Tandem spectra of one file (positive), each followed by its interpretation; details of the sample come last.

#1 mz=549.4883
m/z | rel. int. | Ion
549.4858 | 100 | C35H65O4+ precursor
247.2442 | 6 | 
237.2174 | 8 | 
143.0850 | 6 | C11H11+
137.1308 | 9 | 
135.1153 | 6 | C10H15+
123.1161 | 15 | C9H15+
111.1138 | 6 | 
109.1027 | 8 | 
97.1023 | 10 | 
95.0848 | 9 | C7H11+
85.1010 | 14 | C6H13+
83.0851 | 9 | C6H11+
81.0700 | 19 | C6H9+
71.0866 | 18 | C5H11+
69.0713 | 15 | 
67.0540 | 18 | C5H7+
57.0697 | 18 | C4H9+
ID: C35H65O4+; most likely C35H66O5 as [M+H-H2O]+. No structure assigned. Likely class: Glycerolipids. Estimated probability 0.93.

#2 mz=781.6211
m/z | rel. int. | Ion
781.6189 | 100 | C43H87N2NaO6P+ precursor
723.5494 | 5 | 
722.5441 | 35 | C40H78NNaO6P+ loss of C3H9N
641.5462 | 1 | 
599.5553 | 3 | 
598.5543 | 8 | 
336.3231 | 1 | 
247.2378 | 1 | 
184.0732 | 6 | 
146.9809 | 7 | 
86.0948 | 6 | 
43.0406 | 2 | 
ID: Lipid SM 38:1;O2 (C43H87N2O6P, [M+Na]+); chains and positions are not fixed. Estimated probability 0.95.

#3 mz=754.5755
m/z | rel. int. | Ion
754.5737 | 9 | C43H81NO7P+ precursor
614.5605 | 14 | 
613.5558 | 100 | C41H73O3+
337.2713 | 12 | C21H37O3+
99.1168 | 3 | 
85.1013 | 8 | C6H13+
71.0859 | 12 | C5H11+
57.0702 | 6 | C4H9+
57.0337 | 4 | C3H5O+
44.0501 | 4 | C2H6N+
ID: Ion formula C43H81NO7P+; adduct and structure open. Likely class: Glycerophospholipids. Estimated probability 0.99.

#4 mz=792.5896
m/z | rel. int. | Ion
792.5877 | 100 | C44H84NNaO7P+ precursor
775.5947 | 1 | 
734.5152 | 4 | 
733.5132 | 28 | C41H75NaO7P+ loss of C3H9N
609.5182 | 3 | 
587.5367 | 2 | 
307.2974 | 1 | 
184.0723 | 2 | 
146.9809 | 9 | C2H5NaO4P+
97.0633 | 2 | 
95.0859 | 1 | 
87.0999 | 1 | 
86.0968 | 8 | C5H12N+
83.0856 | 1 | 
74.0965 | 1 | 
69.0331 | 1 | 
44.0501 | 1 | 
ID: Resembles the [M+Na]+ spectrum of PC 36:2 (m/z 808.5827); the precursor differs by -O. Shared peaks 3, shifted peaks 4. That gives C44H84NO7P ([M+Na]+). Treat the relationship as a lead only. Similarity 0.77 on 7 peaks.

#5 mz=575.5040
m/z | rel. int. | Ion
575.5020 | 100 | C37H67O4+ precursor
313.2713 | 4 | C19H37O3+
263.2340 | 7 | 
245.2265 | 3 | C18H29+
239.2348 | 5 | C16H31O+
189.1633 | 4 | C14H21+
137.1302 | 3 | 
121.1002 | 3 | C9H13+
119.0861 | 3 | C9H11+
111.1156 | 3 | C8H15+
109.1008 | 5 | C8H13+
97.1016 | 3 | C7H13+
95.0859 | 13 | C7H11+
83.0855 | 8 | C6H11+
81.0691 | 9 | C6H9+
71.0853 | 13 | C5H11+
67.0547 | 8 | C5H7+
57.0702 | 12 | C4H9+
ID: Ion formula C37H67O4+; adduct and structure open. Likely class: Glycerolipids. Estimated probability 1.00.

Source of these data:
Source: Homo sapiens
Mass spectrometer: 6545 Q-TOF LC/MS
Study: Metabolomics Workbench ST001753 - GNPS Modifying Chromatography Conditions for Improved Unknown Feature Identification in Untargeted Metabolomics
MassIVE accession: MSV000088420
